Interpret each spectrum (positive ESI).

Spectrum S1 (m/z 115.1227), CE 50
peaks = [(115.1231, 82, "precursor"), (88.0647, 45), (87.0915, 99, "C4H11N2+ (loss of C2H4)"), (72.0807, 999, "C4H10N+ (loss of C2H5N)"), (70.0650, 369, "C4H8N+ (loss of C2H7N)"), (55.0541, 283, "C4H7+ (loss of C2H8N2)"), (46.9609, 43), (44.0495, 64, "C2H6N+ (loss of C4H9N)")]
Interpretation: Likely formula C6H14N2 ([M+H]+, ion C6H15N2+). (p = 0.74). Elutes at 14.4 min.
Chance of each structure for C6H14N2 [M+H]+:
  5% 2,4,5-trimethylimidazolidine, CC1NC(C)C(C)N1
  4% 2-methyl-1,3-diazepane, CC1NCCCCN1
  4% N'-ethenylbutane-1,4-diamine, C=CNCCCCN
  3% 2-(aziridin-1-yl)-2-methylpropan-1-amine, CC(C)(CN)N1CC1
  84% none of these

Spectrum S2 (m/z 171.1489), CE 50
peaks = [(171.1503, 637, "precursor"), (89.0708, 712, "C3H9N2O+ (loss of C6H10)"), (72.0445, 999, "C3H6NO+ (loss of C6H13N)"), (46.0651, 706, "C2H8N+")]
Interpretation: C9H18N2O, seen as [M+H]+; assigned to 3-Cyclohexyl-1,1-dimethylurea, CN(C)C(=O)NC1CCCCC1. Class: Organic carbonic acids and derivatives. (p = 0.90). Elutes at 14.5 min.
Chance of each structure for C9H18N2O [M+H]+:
  90% 3-Cyclohexyl-1,1-dimethylurea, CN(C)C(=O)NC1CCCCC1
  10% none of these

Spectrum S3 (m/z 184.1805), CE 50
peaks = [(124.9998, 813), (113.1074, 366, "C6H13N2+ (loss of C4H9N)"), (93.9016, 274), (86.0967, 999, "C5H12N+ (loss of C5H10N2)"), (72.0807, 313, "C4H10N+")]
Interpretation: Ion formula C10H22N3+; adduct and structure open. (p = 0.98). Elutes at 14.5 min.

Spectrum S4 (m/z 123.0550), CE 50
peaks = [(123.0552, 999, "precursor"), (106.0283, 38, "C6H4NO+ (loss of NH3)"), (96.0443, 55, "C5H6NO+ (loss of HCN)"), (80.0496, 211, "C5H6N+ (loss of HNCO)"), (76.0941, 40)]
Interpretation: C6H6N2O, seen as [M+H]+; assigned to Nicotinamide, NC(=O)c1cccnc1. (p = 0.91). Elutes at 14.5 min.
Chance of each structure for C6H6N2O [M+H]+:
  91% Nicotinamide, NC(=O)c1cccnc1
  9% none of these

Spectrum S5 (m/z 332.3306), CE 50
peaks = [(332.3311, 570, "precursor"), (240.2684, 218, "C16H34N+ (loss of C7H8)"), (91.0541, 999, "C7H7+"), (58.0651, 366, "C3H8N+")]
Interpretation: Ion formula C23H42N+; adduct and structure open. (p = 1.00). Elutes at 14.5 min.

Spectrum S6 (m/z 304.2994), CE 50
peaks = [(304.2997, 631, "precursor"), (212.2372, 256, "C14H30N+ (loss of C7H8)"), (91.0541, 999, "C7H7+"), (58.0651, 429, "C3H8N+")]
Interpretation: Benzododecinium, CCCCCCCCCCCC[N+](C)(C)Cc1ccccc1 or a close isomer (C21H38N, [M]+). Class: Benzene and substituted derivatives. (p = 0.97). Elutes at 14.5 min.
Chance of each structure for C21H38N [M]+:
  97% Benzododecinium, CCCCCCCCCCCC[N+](C)(C)Cc1ccccc1
  3% none of these

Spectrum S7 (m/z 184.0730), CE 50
peaks = [(184.0741, 999, "precursor"), (125.0001, 532, "C2H6O4P+ (loss of C3H9N)"), (86.0964, 998, "C5H12N+ (loss of H3PO4)"), (72.0808, 374, "C4H10N+"), (53.0473, 322), (52.9784, 284), (48.8963, 274)]
Interpretation: Ion formula C5H15NO4P+; adduct and structure open. Class: Organic phosphoric acids and derivatives. (p = 1.00). Elutes at 14.5 min.

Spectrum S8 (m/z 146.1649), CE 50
peaks = [(146.1654, 120, "precursor"), (129.1388, 82, "C7H17N2+ (loss of NH3)"), (112.1122, 200), (84.0808, 76), (75.0919, 52, "C3H11N2+ (loss of C4H9N)"), (72.0807, 999, "C4H10N+ from *CCCCN"), (58.0651, 81, "C3H8N+ (loss of C4H12N2)")]
Interpretation: C7H19N3, seen as [M+H]+. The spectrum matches spermidine, C(CCN)NCCCCN (MSI level 2). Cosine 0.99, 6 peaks. Elutes at 14.5 min.

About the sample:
Organism: Homo sapiens (uninfected)
Instrument: Thermo Orbitrap Exploris 240
Time: 12 h
Health: uninfected
Material: red blood cells
Dose: 41 µM
This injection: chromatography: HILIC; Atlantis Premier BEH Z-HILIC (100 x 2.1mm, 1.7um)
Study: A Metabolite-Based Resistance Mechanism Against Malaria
